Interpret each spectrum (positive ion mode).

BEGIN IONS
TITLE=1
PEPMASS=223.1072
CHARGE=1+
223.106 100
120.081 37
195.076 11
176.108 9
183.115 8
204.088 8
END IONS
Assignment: Likely formula C11H14N2O3 ([M+H]+, ion C11H15N2O3+). Retention time: 0.9 min.
Peak assignments: 120.081 C8H10N+; 195.076 C9H11N2O3+ (loss of C2H4); 223.106 C11H15N2O3+ precursor
Candidates for C11H14N2O3 [M+H]+, with the chance of each: 0.07 Glycyl-phenylalanine, NCC(=O)NC(Cc1ccccc1)C(=O)O; 0.04 Cc1ccc(N)c(C)c1C(=O)NCC(=O)O (in silico); 0.89 not listed

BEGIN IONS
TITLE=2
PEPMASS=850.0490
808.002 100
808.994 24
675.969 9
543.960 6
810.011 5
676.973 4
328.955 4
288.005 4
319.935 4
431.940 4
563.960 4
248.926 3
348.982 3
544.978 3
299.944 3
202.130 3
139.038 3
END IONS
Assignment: Not annotated. Retention time: 2.0 min.

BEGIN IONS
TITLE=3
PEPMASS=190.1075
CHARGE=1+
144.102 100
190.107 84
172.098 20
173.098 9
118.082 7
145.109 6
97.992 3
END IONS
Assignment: Composition C8H16NO4+; not identified further. Likely class: Carboxylic acids and derivatives. Retention time: 2.0 min.
Peak assignments: 144.102 C7H14NO2+ (loss of CH2O2); 172.098 C8H14NO3+ (loss of H2O); 190.107 C8H16NO4+ precursor

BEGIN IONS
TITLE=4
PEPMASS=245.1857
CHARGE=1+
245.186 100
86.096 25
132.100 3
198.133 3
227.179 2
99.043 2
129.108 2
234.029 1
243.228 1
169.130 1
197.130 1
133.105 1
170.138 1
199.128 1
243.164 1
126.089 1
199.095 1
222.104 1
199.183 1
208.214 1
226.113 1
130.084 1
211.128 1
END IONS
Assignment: Likely formula C12H24N2O3 ([M+H]+, ion C12H25N2O3+). Likely class: Carboxylic acids and derivatives. Retention time: 2.2 min.
Peak assignments: 86.096 C5H12N+; 197.130 C10H17N2O2+ (loss of C2H8O); 245.186 C12H25N2O3+ precursor

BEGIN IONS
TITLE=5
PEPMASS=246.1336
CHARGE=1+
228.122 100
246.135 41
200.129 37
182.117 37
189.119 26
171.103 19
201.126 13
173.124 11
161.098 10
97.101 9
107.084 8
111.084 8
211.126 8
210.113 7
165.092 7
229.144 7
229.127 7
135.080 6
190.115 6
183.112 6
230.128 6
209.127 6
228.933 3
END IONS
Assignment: Likely formula C11H19NO5 ([M+H]+, ion C11H20NO5+). Likely class: Carboxylic acids and derivatives. Retention time: 2.6 min.
Peak assignments: 97.101 C7H13+; 135.080 C9H11O+; 165.092 C10H13O2+ (loss of CH7NO3); 171.103 C9H15O3+ (loss of C2H5NO2); 182.117 C10H16NO2+ (loss of CH2O2 + H2O); 200.129 C10H18NO3+ (loss of CH2O2); 210.113 C11H16NO3+ (loss of 2 H2O); 228.122 C11H18NO4+ (loss of H2O); 246.135 C11H20NO5+ precursor

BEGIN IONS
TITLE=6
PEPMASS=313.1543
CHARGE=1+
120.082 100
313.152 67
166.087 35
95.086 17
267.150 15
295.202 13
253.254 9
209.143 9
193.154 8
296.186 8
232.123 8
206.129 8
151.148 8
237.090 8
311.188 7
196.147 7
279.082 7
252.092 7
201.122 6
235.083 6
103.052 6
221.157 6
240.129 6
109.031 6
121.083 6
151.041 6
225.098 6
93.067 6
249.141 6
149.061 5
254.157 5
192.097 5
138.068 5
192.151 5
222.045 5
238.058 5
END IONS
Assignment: Likely formula C18H20N2O3 ([M+H]+, ion C18H21N2O3+). Likely class: Carboxylic acids and derivatives. Retention time: 2.8 min.
Peak assignments: 93.067 C2H9N2O2+; 95.086 C7H11+; 120.082 C8H10N+; 149.061 C9H9O2+; 166.087 C9H12NO2+; 237.090 C16H13O2+ (loss of C2H8N2O); 267.150 C17H19N2O+ (loss of CH2O2); 313.152 C18H21N2O3+ precursor
Candidates for C18H20N2O3 [M+H]+, with the chance of each: 0.25 Phe-Phe, NC(Cc1ccccc1)C(=O)NC(Cc1ccccc1)C(=O)O; 0.04 Cc1ccc(NC(=O)NC(Cc2ccccc2)C(=O)O)cc1C; 0.71 not listed

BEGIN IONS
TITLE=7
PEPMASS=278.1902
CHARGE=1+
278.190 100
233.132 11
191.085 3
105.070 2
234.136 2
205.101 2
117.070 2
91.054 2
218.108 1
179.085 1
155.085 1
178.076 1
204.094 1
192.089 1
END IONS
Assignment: Amitriptyline, C20H23N, [M+H]+, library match (level 2). SMILES CN(C)CCC=C1c2ccccc2CCc2ccccc21. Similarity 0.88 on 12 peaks. Retention time: 4.1 min.
Peak assignments: 91.054 C7H7+ benzyl/tropylium; 105.070 C8H9+; 117.070 C9H9+; 155.085 C12H11+; 179.085 C14H11+ (loss of C6H13N); 191.085 C15H11+ (loss of C5H13N); 205.101 C16H13+ (piece *C=C1c2ccccc2CCc2ccccc21); 233.132 C18H17+ (loss of C2H7N); 278.190 C20H24N+ precursor

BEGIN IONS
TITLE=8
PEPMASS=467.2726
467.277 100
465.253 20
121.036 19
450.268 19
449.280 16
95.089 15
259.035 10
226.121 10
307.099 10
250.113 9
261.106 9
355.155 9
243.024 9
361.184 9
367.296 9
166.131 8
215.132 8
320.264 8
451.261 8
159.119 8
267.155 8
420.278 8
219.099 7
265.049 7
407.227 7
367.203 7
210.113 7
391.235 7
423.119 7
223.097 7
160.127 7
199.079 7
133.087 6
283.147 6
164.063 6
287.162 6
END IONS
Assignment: No annotation. Retention time: 4.1 min.

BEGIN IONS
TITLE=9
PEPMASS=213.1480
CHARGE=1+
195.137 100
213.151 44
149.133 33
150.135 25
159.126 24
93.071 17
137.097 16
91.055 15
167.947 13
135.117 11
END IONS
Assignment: Composition C12H21O3+; not identified further. Retention time: 4.1 min.
Peak assignments: 91.055 C7H7+; 93.071 C7H9+; 135.117 C10H15+ (loss of C2H6O3); 137.097 C9H13O+ (loss of C3H8O2); 149.133 C11H17+ (loss of CH2O2 + H2O); 195.137 C12H19O2+ (loss of H2O)

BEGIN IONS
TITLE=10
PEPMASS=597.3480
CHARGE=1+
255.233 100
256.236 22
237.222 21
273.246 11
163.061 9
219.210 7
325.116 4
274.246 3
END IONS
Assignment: Likely formula C28H52O13 ([M+H]+, ion C28H53O13+). Retention time: 4.4 min.
Peak assignments: 163.061 C6H11O5+; 219.210 C16H27+; 237.222 C16H29O+; 255.233 C16H31O2+; 325.116 C12H21O10+

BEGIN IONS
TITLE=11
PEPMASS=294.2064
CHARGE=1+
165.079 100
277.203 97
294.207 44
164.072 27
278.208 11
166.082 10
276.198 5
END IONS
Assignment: Likely formula C17H27NO3 ([M+H]+, ion C17H28NO3+). Retention time: 4.6 min.
Peak assignments: 164.072 C9H10NO2+; 276.198 C17H26NO2+ (loss of H2O); 294.207 C17H28NO3+ precursor

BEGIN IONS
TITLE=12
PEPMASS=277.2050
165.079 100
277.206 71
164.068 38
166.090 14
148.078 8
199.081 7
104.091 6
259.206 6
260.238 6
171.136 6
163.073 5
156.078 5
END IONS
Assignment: No annotation. Retention time: 4.6 min.

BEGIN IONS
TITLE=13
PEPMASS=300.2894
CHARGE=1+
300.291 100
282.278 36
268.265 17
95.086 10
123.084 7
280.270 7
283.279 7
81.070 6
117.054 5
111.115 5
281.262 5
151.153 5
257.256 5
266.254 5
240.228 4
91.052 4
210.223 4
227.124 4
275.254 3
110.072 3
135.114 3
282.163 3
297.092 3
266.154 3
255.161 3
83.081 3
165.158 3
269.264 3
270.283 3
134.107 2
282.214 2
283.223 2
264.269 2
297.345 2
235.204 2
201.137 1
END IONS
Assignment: Composition C18H38NO2+; not identified further. Retention time: 5.3 min.
Peak assignments: 81.070 C6H9+; 95.086 C7H11+; 210.223 C14H28N+ (loss of C4H10O2); 264.269 C18H34N+ (loss of 2 H2O); 268.265 C17H34NO+ (loss of CH4O); 282.278 C18H36NO+ (loss of H2O); 300.291 C18H38NO2+ precursor

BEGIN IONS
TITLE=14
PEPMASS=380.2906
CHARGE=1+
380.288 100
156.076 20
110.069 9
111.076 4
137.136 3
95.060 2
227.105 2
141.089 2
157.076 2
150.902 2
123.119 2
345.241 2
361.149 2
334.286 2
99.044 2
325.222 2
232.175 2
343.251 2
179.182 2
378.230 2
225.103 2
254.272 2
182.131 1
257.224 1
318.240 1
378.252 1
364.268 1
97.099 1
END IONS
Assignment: Likely formula C21H37N3O3 ([M+H]+, ion C21H38N3O3+). Retention time: 5.3 min.
Peak assignments: 95.060 C5H7N2+; 99.044 C5H7O2+; 156.076 C6H10N3O2+; 157.076 C10H9N2+; 257.224 C14H29N2O2+; 334.286 C20H36N3O+ (loss of CH2O2); 380.288 C21H38N3O3+ precursor
Candidates for C21H37N3O3 [M+H]+, with the chance of each: 0.12 His-C15:0, CCCCCCCCCCCCCCC(=O)NC(Cc1ncc[nH]1)C(=O)O; 0.88 not listed

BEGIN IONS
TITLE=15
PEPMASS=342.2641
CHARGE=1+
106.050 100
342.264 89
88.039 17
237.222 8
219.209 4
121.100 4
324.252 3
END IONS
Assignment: Composition C19H36NO4+; not identified further. Likely class: Carboxylic acids and derivatives. Retention time: 5.6 min.
Peak assignments: 88.039 C3H6NO2+; 106.050 C3H8NO3+; 121.100 C9H13+; 219.209 C16H27+; 237.222 C16H29O+; 342.264 C19H36NO4+ precursor

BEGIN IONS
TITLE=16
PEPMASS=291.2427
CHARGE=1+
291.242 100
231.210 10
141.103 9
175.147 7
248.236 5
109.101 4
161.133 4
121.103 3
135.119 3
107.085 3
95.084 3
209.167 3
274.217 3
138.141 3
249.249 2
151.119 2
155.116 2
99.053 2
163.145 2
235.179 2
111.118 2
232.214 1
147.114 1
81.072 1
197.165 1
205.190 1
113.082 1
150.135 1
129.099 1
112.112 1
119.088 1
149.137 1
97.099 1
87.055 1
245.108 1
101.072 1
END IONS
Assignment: Likely formula C18H30N2O ([M+H]+, ion C18H31N2O+). Retention time: 5.7 min.
Peak assignments: 87.055 C3H7N2O+; 101.072 C4H9N2O+; 107.085 C8H11+; 109.101 C8H13+; 111.118 C8H15+; 112.112 C7H14N+; 141.103 C7H13N2O+; 161.133 C12H17+; 175.147 C13H19+; 197.165 C11H21N2O+ (loss of C7H10); 209.167 C12H21N2O+ (loss of C6H10); 231.210 C17H27+ (loss of CH4N2O); 235.179 C14H23N2O+ (loss of C4H8); 248.236 C17H30N+ (loss of HNCO); 274.217 C18H28NO+ (loss of NH3); 291.242 C18H31N2O+ precursor

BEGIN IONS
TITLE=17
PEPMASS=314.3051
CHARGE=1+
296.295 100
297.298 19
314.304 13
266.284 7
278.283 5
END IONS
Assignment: Likely formula C19H39NO2 ([M+H]+, ion C19H40NO2+). Retention time: 5.8 min.
Peak assignments: 266.284 C18H36N+ (loss of CH4O2); 278.283 C19H36N+ (loss of 2 H2O); 296.295 C19H38NO+ (loss of H2O); 314.304 C19H40NO2+ precursor

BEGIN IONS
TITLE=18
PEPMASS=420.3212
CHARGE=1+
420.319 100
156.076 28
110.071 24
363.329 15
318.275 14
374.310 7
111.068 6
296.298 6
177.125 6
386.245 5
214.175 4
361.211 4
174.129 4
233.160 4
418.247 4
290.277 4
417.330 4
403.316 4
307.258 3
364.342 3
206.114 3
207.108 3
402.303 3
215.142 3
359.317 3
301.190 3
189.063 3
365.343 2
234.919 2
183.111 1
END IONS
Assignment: Likely formula C24H41N3O3 ([M+H]+, ion C24H42N3O3+). Likely class: Carboxylic acids and derivatives. Retention time: 5.8 min.
Peak assignments: 110.071 C5H8N3+; 156.076 C6H10N3O2+; 174.129 C12H16N+; 318.275 C16H36N3O3+; 420.319 C24H42N3O3+ precursor

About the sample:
Organism: Homo sapiens
MS platform: maXis
Preparation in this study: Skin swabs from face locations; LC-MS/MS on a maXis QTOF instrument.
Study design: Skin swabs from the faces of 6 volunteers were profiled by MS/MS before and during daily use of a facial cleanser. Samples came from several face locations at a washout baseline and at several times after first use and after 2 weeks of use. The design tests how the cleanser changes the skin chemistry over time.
Sample metadata: treatment: Colgate facial cleanser; material: facial skin swab; time: day 14, 4 hours after use
Data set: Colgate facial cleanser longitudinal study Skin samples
